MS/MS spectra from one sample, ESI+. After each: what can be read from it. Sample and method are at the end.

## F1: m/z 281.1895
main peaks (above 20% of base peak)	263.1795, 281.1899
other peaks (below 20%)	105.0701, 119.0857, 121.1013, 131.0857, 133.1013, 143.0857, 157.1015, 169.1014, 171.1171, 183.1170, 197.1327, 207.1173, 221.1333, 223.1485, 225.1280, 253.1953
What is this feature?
Ion formula C20H25O+; adduct and structure open. (p = 1.00). Observed at 593 s.
Peaks: 105.0701 = C8H9+ | 119.0857 = C9H11+ | 121.1013 = C9H13+ | 131.0857 = C10H11+ | 133.1013 = C10H13+ | 143.0857 = C11H11+ | 157.1015 = C12H13+ | 169.1014 = C13H13+ | 171.1171 = C13H15+ | 183.1170 = C14H15+ loss of C6H10O | 197.1327 = C15H17+ loss of C5H8O | 207.1173 = C16H15+ loss of C4H10O | 221.1333 = C17H17+ loss of C3H8O | 223.1485 = C17H19+ loss of C3H6O | 225.1280 = C16H17O+ loss of C4H8 | 253.1953 = C19H25+ loss of CO | 263.1795 = C20H23+ loss of H2O | 281.1899 = C20H25O+ (precursor)

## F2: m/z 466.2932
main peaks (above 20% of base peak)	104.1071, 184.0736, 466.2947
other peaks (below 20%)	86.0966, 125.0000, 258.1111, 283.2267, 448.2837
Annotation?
Lipid: LPC 14:1 (C22H44NO7P, [M+H]+). Observed at 555 s.
Peaks: 86.0966 = C5H12N+ | 104.1071 = C5H14NO+ | 125.0000 = C2H6O4P+ | 184.0736 = C5H15NO4P+ | 448.2837 = C22H43NO6P+ loss of H2O | 466.2947 = C22H45NO7P+ (precursor)

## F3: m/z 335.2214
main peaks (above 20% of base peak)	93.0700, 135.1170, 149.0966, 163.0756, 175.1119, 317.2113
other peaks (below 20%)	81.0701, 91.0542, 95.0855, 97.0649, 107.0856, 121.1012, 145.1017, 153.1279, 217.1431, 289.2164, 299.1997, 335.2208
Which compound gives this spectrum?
Ion C20H31O4+, likely [M+H]+ of C20H30O4; structure open. (p = 0.94). Observed at 585 s.
Peaks: 81.0701 = C6H9+ | 91.0542 = C7H7+ | 93.0700 = C7H9+ | 95.0855 = C7H11+ | 97.0649 = C6H9O+ | 107.0856 = C8H11+ | 121.1012 = C9H13+ | 135.1170 = C10H15+ | 145.1017 = C11H13+ | 149.0966 = C10H13O+ | 153.1279 = C10H17O+ | 163.0756 = C10H11O2+ | 175.1119 = C12H15O+ | 217.1431 = C11H21O4+ | 289.2164 = C19H29O2+ loss of CH2O2 | 299.1997 = C20H27O2+ loss of 2 H2O | 317.2113 = C20H29O3+ loss of H2O | 335.2208 = C20H31O4+ (precursor)

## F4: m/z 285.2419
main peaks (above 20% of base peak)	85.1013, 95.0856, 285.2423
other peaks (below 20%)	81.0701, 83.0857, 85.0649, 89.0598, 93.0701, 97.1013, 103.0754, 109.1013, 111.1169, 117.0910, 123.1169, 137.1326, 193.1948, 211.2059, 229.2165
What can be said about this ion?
Ion formula C17H33O3+; adduct and structure open. (p = 1.00). Observed at 573 s.
Peaks: 81.0701 = C6H9+ | 83.0857 = C6H11+ | 85.1013 = C6H13+ | 95.0856 = C7H11+ | 97.1013 = C7H13+ | 103.0754 = C5H11O2+ | 109.1013 = C8H13+ | 111.1169 = C8H15+ | 117.0910 = C6H13O2+ | 123.1169 = C9H15+ | 137.1326 = C10H17+ | 211.2059 = C14H27O+ loss of C3H6O2 | 229.2165 = C14H29O2+ loss of C3H4O | 285.2423 = C17H33O3+ (precursor)

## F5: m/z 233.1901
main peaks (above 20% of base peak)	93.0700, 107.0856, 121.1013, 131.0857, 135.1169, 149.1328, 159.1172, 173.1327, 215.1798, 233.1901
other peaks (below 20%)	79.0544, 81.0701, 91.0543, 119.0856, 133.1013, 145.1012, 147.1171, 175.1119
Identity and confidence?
Ion formula C16H25O+; adduct and structure open. (p = 1.00). Observed at 579 s.
Peaks: 79.0544 = C6H7+ | 81.0701 = C6H9+ | 91.0543 = C7H7+ | 93.0700 = C7H9+ | 107.0856 = C8H11+ | 119.0856 = C9H11+ | 121.1013 = C9H13+ | 131.0857 = C10H11+ | 133.1013 = C10H13+ | 135.1169 = C10H15+ loss of C6H10O | 145.1012 = C11H13+ loss of C5H12O | 147.1171 = C11H15+ loss of C5H10O | 149.1328 = C11H17+ loss of C5H8O | 159.1172 = C12H15+ loss of C4H10O | 173.1327 = C13H17+ loss of C3H8O | 175.1119 = C12H15O+ loss of C4H10 | 215.1798 = C16H23+ loss of H2O | 233.1901 = C16H25O+ (precursor)

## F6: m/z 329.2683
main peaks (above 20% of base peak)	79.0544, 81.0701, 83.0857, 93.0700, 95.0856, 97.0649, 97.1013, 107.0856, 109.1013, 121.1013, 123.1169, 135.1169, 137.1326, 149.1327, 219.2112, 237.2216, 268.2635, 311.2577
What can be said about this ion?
Ion C19H37O4+, likely [M+H]+ of C19H36O4; structure open. Class: Glycerolipids. (p = 0.97). Observed at 587 s.
Peaks: 79.0544 = C6H7+ | 81.0701 = C6H9+ | 83.0857 = C6H11+ | 93.0700 = C7H9+ | 95.0856 = C7H11+ | 97.0649 = C6H9O+ | 97.1013 = C7H13+ | 107.0856 = C8H11+ | 109.1013 = C8H13+ | 121.1013 = C9H13+ | 123.1169 = C9H15+ | 135.1169 = C10H15+ | 137.1326 = C10H17+ | 149.1327 = C11H17+ | 219.2112 = C16H27+ | 237.2216 = C16H29O+ loss of C3H8O3 | 311.2577 = C19H35O3+ loss of H2O

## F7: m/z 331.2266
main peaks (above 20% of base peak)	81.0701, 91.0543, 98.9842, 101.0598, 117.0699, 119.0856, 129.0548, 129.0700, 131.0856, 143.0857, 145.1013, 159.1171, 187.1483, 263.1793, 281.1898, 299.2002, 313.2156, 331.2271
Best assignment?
Ion formula C21H31O3+; adduct and structure open. (p = 1.00). Observed at 557 s.
Peaks: 81.0701 = C6H9+ | 91.0543 = C7H7+ | 101.0598 = C5H9O2+ | 117.0699 = C9H9+ | 119.0856 = C9H11+ | 129.0548 = C6H9O3+ | 129.0700 = C10H9+ | 131.0856 = C10H11+ | 143.0857 = C11H11+ | 145.1013 = C11H13+ | 159.1171 = C12H15+ | 187.1483 = C14H19+ | 263.1793 = C20H23+ loss of CH8O3 | 281.1898 = C20H25O+ loss of CH6O2 | 299.2002 = C20H27O2+ loss of CH4O | 313.2156 = C21H29O2+ loss of H2O | 331.2271 = C21H31O3+ (precursor)

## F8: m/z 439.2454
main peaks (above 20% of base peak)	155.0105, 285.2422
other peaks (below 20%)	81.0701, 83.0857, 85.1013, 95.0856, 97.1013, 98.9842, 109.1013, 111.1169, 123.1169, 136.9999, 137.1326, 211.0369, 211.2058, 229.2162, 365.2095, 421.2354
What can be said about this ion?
Ion formula C20H40O8P+; adduct and structure open. Class: Glycerophospholipids. (p = 0.97). Observed at 585 s.
Peaks: 81.0701 = C6H9+ | 85.1013 = C6H13+ | 95.0856 = C7H11+ | 98.9842 = H4O4P+ | 109.1013 = C8H13+ | 136.9999 = C3H6O4P+ | 155.0105 = C3H8O5P+ | 211.2058 = C14H27O+ | 285.2422 = C17H33O3+ | 421.2354 = C20H38O7P+ loss of H2O

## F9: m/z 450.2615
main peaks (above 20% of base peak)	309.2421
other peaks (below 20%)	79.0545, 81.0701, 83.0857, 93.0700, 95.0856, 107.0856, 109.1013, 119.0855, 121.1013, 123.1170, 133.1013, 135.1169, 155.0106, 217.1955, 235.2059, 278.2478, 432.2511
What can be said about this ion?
lysophosphatidylethanolamine; LPE 16:2; C21H40NO7P; [M+H]+. Observed at 571 s.
Peaks: 81.0701 = C6H9+ | 93.0700 = C7H9+ | 95.0856 = C7H11+ | 109.1013 = C8H13+ | 155.0106 = C3H8O5P+ | 217.1955 = C16H25+ | 235.2059 = C16H27O+ | 278.2478 = C18H32NO+ | 309.2421 = C19H33O3+

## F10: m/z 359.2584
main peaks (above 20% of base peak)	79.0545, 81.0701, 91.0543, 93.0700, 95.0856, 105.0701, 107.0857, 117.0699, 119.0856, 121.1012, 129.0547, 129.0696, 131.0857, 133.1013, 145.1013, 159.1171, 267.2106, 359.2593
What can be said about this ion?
Ion formula C23H35O3+; adduct and structure open. (p = 1.00). Observed at 582 s.
Peaks: 79.0545 = C6H7+ | 81.0701 = C6H9+ | 91.0543 = C7H7+ | 93.0700 = C7H9+ | 95.0856 = C7H11+ | 105.0701 = C8H9+ | 107.0857 = C8H11+ | 117.0699 = C9H9+ | 119.0856 = C9H11+ | 121.1012 = C9H13+ | 129.0547 = C6H9O3+ | 129.0696 = C10H9+ | 131.0857 = C10H11+ | 133.1013 = C10H13+ | 145.1013 = C11H13+ | 159.1171 = C12H15+ | 267.2106 = C20H27+ loss of C3H8O3 | 359.2593 = C23H35O3+ (precursor)

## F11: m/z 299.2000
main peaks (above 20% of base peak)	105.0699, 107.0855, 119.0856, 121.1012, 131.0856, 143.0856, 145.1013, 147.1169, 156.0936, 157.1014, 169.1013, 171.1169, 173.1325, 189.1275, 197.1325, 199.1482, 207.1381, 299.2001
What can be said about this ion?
Ion formula C20H27O2+; adduct and structure open. (p = 1.00). Observed at 591 s.
Peaks: 105.0699 = C8H9+ | 107.0855 = C8H11+ | 119.0856 = C9H11+ | 121.1012 = C9H13+ | 131.0856 = C10H11+ | 143.0856 = C11H11+ | 145.1013 = C11H13+ | 147.1169 = C11H15+ | 156.0936 = C12H12+• | 157.1014 = C12H13+ | 169.1013 = C13H13+ | 171.1169 = C13H15+ | 173.1325 = C13H17+ | 189.1275 = C13H17O+ | 197.1325 = C15H17+ | 199.1482 = C15H19+ | 207.1381 = C13H19O2+ loss of C7H8 | 299.2001 = C20H27O2+ (precursor)

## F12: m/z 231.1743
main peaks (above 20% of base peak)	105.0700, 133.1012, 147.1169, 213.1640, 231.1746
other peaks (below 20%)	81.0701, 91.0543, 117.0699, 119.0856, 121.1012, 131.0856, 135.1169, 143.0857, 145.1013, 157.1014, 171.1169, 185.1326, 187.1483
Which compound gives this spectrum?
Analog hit: 5-hydroxyculmorin | CC1(C)C(O)CCC2(C)C3C(O)CC2(C)C(O)C31 | [M+H-2H2O]+ | delta +12.0000 | +C. (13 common, 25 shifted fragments) That gives C16H23O+. The scaffold is a hypothesis. Observed at 558 s.
Peaks: 81.0701 = C6H9+ | 91.0543 = C7H7+ | 105.0700 = C8H9+ | 117.0699 = C9H9+ | 119.0856 = C9H11+ | 121.1012 = C9H13+ | 131.0856 = C10H11+ | 133.1012 = C10H13+ loss of C6H10O | 135.1169 = C10H15+ loss of C6H8O | 143.0857 = C11H11+ loss of C5H12O | 145.1013 = C11H13+ loss of C5H10O | 147.1169 = C11H15+ loss of C5H8O | 157.1014 = C12H13+ loss of C4H10O | 171.1169 = C13H15+ loss of C3H8O | 185.1326 = C14H17+ loss of C2H6O | 187.1483 = C14H19+ loss of C2H4O | 213.1640 = C16H21+ loss of H2O | 231.1746 = C16H23O+ (precursor)

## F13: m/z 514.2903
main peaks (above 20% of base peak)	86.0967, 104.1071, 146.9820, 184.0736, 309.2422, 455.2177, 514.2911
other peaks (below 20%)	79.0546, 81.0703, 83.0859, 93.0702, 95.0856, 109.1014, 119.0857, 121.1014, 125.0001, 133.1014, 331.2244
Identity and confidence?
Lipid LPC 16:2 (C24H46NO7P, [M+Na]+); chains and positions are not fixed. (p = 0.94). Observed at 565 s.
Peaks: 81.0703 = C6H9+ | 86.0967 = C5H12N+ | 95.0856 = C7H11+ | 104.1071 = C5H14NO+ | 109.1014 = C8H13+ | 146.9820 = C2H5NaO4P+ | 309.2422 = C19H33O3+ | 331.2244 = C19H32NaO3+ | 455.2177 = C21H37NaO7P+ loss of C3H9N | 514.2911 = C24H46NNaO7P+ (precursor)

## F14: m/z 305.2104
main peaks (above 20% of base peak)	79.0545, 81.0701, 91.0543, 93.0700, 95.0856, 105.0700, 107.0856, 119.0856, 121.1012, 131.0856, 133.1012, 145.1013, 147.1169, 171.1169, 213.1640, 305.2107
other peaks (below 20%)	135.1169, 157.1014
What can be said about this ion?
Ion formula C19H29O3+; adduct and structure open. (p = 0.99). Observed at 558 s.
Peaks: 79.0545 = C6H7+ | 81.0701 = C6H9+ | 91.0543 = C7H7+ | 93.0700 = C7H9+ | 95.0856 = C7H11+ | 105.0700 = C8H9+ | 107.0856 = C8H11+ | 119.0856 = C9H11+ | 121.1012 = C9H13+ | 131.0856 = C10H11+ | 133.1012 = C10H13+ | 135.1169 = C10H15+ | 145.1013 = C11H13+ | 147.1169 = C11H15+ | 157.1014 = C12H13+ | 171.1169 = C13H15+ | 213.1640 = C16H21+ loss of C3H8O3 | 305.2107 = C19H29O3+ (precursor)

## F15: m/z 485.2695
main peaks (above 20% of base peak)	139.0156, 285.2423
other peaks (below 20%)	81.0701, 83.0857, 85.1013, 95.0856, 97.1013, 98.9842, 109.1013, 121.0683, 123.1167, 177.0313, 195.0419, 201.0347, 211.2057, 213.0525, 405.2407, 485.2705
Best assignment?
Unknown. Observed at 582 s.

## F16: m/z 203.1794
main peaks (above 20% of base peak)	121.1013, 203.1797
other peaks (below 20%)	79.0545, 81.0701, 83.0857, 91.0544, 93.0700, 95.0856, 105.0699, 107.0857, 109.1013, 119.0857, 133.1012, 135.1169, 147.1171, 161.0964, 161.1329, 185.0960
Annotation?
Ion formula C15H23+; adduct and structure open. (p = 1.00). Observed at 560 s.
Peaks: 79.0545 = C6H7+ | 81.0701 = C6H9+ | 83.0857 = C6H11+ | 91.0544 = C7H7+ | 93.0700 = C7H9+ | 95.0856 = C7H11+ | 105.0699 = C8H9+ loss of C7H14 | 107.0857 = C8H11+ loss of C7H12 | 109.1013 = C8H13+ loss of C7H10 | 119.0857 = C9H11+ loss of C6H12 | 121.1013 = C9H13+ loss of C6H10 | 133.1012 = C10H13+ loss of C5H10 | 135.1169 = C10H15+ loss of C5H8 | 147.1171 = C11H15+ loss of C4H8 | 161.1329 = C12H17+ loss of C3H6 | 203.1797 = C15H23+ (precursor)

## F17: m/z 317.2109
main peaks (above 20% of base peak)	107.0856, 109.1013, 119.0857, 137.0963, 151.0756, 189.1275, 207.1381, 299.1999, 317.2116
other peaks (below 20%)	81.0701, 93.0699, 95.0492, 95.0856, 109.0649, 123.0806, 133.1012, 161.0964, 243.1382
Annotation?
Ion C20H29O3+, likely [M+H]+ of C20H28O3; structure open. (p = 0.80). Observed at 568 s.
Candidates for C20H28O3 [M+H]+, with the chance of each: hydroxyretinoate, CC(C=CC1=C(C)C(O)CCC1(C)C)=CC=CC(C)=CC(=O)O (0.16) | CC(C=CC1=C(C)C(=O)C(O)CC1(C)C)=CC=CC(C)=CCO (0.07) | CC(C=CC=C(C)C=CC(=O)C1(C)CC(O)CC1(C)C)=CC=O (0.05) | CC(C=CC=C(C)C=CC12OC1(C)CC(O)CC2(C)C)=CC=O (in silico) (0.03) | other (0.69)
Peaks: 81.0701 = C6H9+ | 93.0699 = C7H9+ | 95.0492 = C6H7O+ | 95.0856 = C7H11+ | 107.0856 = C8H11+ | 109.0649 = C7H9O+ | 109.1013 = C8H13+ | 119.0857 = C9H11+ | 123.0806 = C8H11O+ | 133.1012 = C10H13+ | 137.0963 = C9H13O+ | 151.0756 = C9H11O2+ | 161.0964 = C11H13O+ | 189.1275 = C13H17O+ | 207.1381 = C13H19O2+ | 243.1382 = C16H19O2+ loss of C4H10O | 299.1999 = C20H27O2+ loss of H2O | 317.2116 = C20H29O3+ (precursor)

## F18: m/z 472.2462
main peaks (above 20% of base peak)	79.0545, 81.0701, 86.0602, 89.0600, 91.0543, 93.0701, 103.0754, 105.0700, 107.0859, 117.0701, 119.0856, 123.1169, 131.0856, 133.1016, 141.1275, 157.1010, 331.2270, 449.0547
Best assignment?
Lipid: LPE 18:5 (C23H38NO7P, [M+H]+). Double-bond position and branching are not determined. Observed at 555 s.
Peaks: 79.0545 = C6H7+ | 81.0701 = C6H9+ | 86.0602 = C4H8NO+ | 89.0600 = C4H9O2+ | 91.0543 = C7H7+ | 93.0701 = C7H9+ | 103.0754 = C5H11O2+ | 105.0700 = C8H9+ | 107.0859 = C8H11+ | 117.0701 = C9H9+ | 119.0856 = C9H11+ | 123.1169 = C9H15+ | 131.0856 = C10H11+ | 133.1016 = C10H13+ | 141.1275 = C9H17O+ | 157.1010 = C12H13+ | 331.2270 = C21H31O3+

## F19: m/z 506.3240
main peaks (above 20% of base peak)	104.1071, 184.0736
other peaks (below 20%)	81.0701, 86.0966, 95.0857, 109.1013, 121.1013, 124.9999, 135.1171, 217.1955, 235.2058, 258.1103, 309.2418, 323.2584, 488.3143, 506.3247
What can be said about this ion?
Fragments are those of a lysophosphatidylcholine. Mass fits LPC 17:2, C25H48NO7P, as [M+H]+. Double-bond position and branching are not determined. Observed at 587 s.
Peaks: 86.0966 = C5H12N+ | 104.1071 = C5H14NO+ | 124.9999 = C2H6O4P+ | 184.0736 = C5H15NO4P+ | 488.3143 = C25H47NO6P+ loss of H2O | 506.3247 = C25H49NO7P+ (precursor)

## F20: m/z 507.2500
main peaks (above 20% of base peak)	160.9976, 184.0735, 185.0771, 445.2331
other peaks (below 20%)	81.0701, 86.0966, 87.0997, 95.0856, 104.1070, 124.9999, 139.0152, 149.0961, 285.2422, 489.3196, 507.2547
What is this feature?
Not annotated. Observed at 581 s.

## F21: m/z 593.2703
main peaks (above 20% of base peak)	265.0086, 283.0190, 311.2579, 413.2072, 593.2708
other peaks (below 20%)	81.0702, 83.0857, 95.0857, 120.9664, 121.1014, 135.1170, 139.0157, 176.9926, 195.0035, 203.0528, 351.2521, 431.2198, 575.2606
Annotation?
Ion C25H47NaO12P+, likely [M+Na]+ of C25H47O12P; structure open. Class: Glycerophospholipids. (p = 0.98). Observed at 580 s.
Peaks: 81.0702 = C6H9+ | 83.0857 = C6H11+ | 95.0857 = C7H11+ | 121.1014 = C9H13+ | 135.1170 = C10H15+ | 176.9926 = C3H7NaO5P+ | 195.0035 = C3H9NaO6P+ | 203.0528 = C6H12NaO6+ | 265.0086 = C6H11NaO8P+ | 283.0190 = C6H13NaO9P+ | 311.2579 = C19H35O3+ | 413.2072 = C19H35NaO6P+ | 431.2198 = C21H36O7P+ | 575.2606 = C25H45NaO11P+ loss of H2O | 593.2708 = C25H47NaO12P+ (precursor)

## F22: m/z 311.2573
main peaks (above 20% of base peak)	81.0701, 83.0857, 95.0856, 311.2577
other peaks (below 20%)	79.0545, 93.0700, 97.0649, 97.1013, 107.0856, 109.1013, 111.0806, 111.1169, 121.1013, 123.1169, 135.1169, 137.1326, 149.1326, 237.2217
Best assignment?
Ion formula C19H35O3+; adduct and structure open. Class: Glycerolipids. (p = 1.00). Observed at 590 s.
Peaks: 79.0545 = C6H7+ | 81.0701 = C6H9+ | 83.0857 = C6H11+ | 93.0700 = C7H9+ | 95.0856 = C7H11+ | 97.0649 = C6H9O+ | 97.1013 = C7H13+ | 107.0856 = C8H11+ | 109.1013 = C8H13+ | 111.0806 = C7H11O+ | 111.1169 = C8H15+ | 121.1013 = C9H13+ | 123.1169 = C9H15+ | 135.1169 = C10H15+ | 137.1326 = C10H17+ | 149.1326 = C11H17+ | 237.2217 = C16H29O+ loss of C3H6O2 | 311.2577 = C19H35O3+ (precursor)

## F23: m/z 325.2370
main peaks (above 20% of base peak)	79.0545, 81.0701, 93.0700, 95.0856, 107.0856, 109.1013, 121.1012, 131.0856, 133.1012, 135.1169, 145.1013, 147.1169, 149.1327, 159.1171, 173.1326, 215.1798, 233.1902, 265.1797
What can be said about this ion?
Ion formula C19H33O4+; adduct and structure open. (p = 1.00). Observed at 572 s.
Peaks: 79.0545 = C6H7+ | 81.0701 = C6H9+ | 93.0700 = C7H9+ | 95.0856 = C7H11+ | 107.0856 = C8H11+ | 109.1013 = C8H13+ | 121.1012 = C9H13+ | 131.0856 = C10H11+ | 133.1012 = C10H13+ | 135.1169 = C10H15+ | 145.1013 = C11H13+ | 147.1169 = C11H15+ | 149.1327 = C11H17+ | 159.1171 = C12H15+ | 173.1326 = C13H17+ | 215.1798 = C16H23+ | 233.1902 = C16H25O+ loss of C3H8O3 | 265.1797 = C16H25O3+ loss of C3H8O

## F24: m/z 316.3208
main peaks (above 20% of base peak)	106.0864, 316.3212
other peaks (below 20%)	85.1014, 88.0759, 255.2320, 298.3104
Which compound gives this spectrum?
Ion formula C19H42NO2+; adduct and structure open. (p = 1.00). Observed at 595 s.
Peaks: 85.1014 = C6H13+ | 298.3104 = C19H40NO+ loss of H2O | 316.3212 = C19H42NO2+ (precursor)

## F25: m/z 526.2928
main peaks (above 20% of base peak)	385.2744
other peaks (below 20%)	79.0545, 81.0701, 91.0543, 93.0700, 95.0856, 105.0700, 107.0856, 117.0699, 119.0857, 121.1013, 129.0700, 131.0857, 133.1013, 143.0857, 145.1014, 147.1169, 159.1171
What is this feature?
Level 3: LPE 22:6 | C27H44NO7P | [M+H]+. Observed at 596 s.
Peaks: 79.0545 = C6H7+ | 81.0701 = C6H9+ | 91.0543 = C7H7+ | 93.0700 = C7H9+ | 95.0856 = C7H11+ | 105.0700 = C8H9+ | 107.0856 = C8H11+ | 117.0699 = C9H9+ | 119.0857 = C9H11+ | 121.1013 = C9H13+ | 131.0857 = C10H11+ | 133.1013 = C10H13+ | 145.1014 = C11H13+ | 159.1171 = C12H15+ | 385.2744 = C25H37O3+

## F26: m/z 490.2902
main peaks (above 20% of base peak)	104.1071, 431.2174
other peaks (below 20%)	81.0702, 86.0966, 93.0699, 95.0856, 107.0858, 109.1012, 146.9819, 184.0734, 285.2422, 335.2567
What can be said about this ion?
C22H46NO7P, seen as [M+Na]+: LPC 14:0. Compound class: lysophosphatidylcholine. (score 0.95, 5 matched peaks). Observed at 582 s.
Peaks: 86.0966 = C5H12N+ | 104.1071 = C5H14NO+ | 146.9819 = C2H5NaO4P+ | 285.2422 = C17H33O3+ | 431.2174 = C19H37NaO7P+ loss of C3H9N

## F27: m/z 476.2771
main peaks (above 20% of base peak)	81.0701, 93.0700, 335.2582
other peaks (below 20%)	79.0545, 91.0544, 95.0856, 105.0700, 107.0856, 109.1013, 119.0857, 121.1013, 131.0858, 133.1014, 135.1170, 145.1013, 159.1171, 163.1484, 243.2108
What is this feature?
lysophosphatidylethanolamine; LPE 18:3; C23H42NO7P; [M+H]+. Observed at 583 s.
Peaks: 79.0545 = C6H7+ | 81.0701 = C6H9+ | 91.0544 = C7H7+ | 93.0700 = C7H9+ | 95.0856 = C7H11+ | 105.0700 = C8H9+ | 107.0856 = C8H11+ | 109.1013 = C8H13+ | 121.1013 = C9H13+ | 131.0858 = C10H11+ | 133.1014 = C10H13+ | 135.1170 = C10H15+ | 145.1013 = C11H13+ | 159.1171 = C12H15+ | 163.1484 = C12H19+ | 243.2108 = C18H27+ | 335.2582 = C21H35O3+

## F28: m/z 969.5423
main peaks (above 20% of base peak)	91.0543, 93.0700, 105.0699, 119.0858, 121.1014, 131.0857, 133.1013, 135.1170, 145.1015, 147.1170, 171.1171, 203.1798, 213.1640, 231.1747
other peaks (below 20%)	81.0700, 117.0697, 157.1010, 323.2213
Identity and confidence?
Ion formula C50H81O18+; adduct and structure open. (p = 0.94). Observed at 560 s.
Peaks: 81.0700 = C6H9+ | 91.0543 = C7H7+ | 93.0700 = C7H9+ | 105.0699 = C8H9+ | 117.0697 = C9H9+ | 119.0858 = C9H11+ | 121.1014 = C9H13+ | 131.0857 = C10H11+ | 133.1013 = C10H13+ | 135.1170 = C10H15+ | 145.1015 = C11H13+ | 147.1170 = C11H15+ | 157.1010 = C12H13+ | 171.1171 = C13H15+ | 203.1798 = C15H23+ | 213.1640 = C16H21+ | 231.1747 = C16H23O+ | 323.2213 = C19H31O4+

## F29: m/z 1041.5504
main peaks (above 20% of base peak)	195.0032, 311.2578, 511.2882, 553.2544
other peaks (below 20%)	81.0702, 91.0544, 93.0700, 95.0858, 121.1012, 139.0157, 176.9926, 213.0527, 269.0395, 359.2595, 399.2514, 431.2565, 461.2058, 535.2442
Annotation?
No annotation. Observed at 594 s.

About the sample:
Organism: Pseudo-nitzschia hasleana
Acquired on: Q-Exactive
Preparation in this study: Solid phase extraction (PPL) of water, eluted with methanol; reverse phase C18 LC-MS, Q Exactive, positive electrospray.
Material: culture dissolved organic matter
Extract: unfiltered
Study: Pseudonitzschia Metabolomes
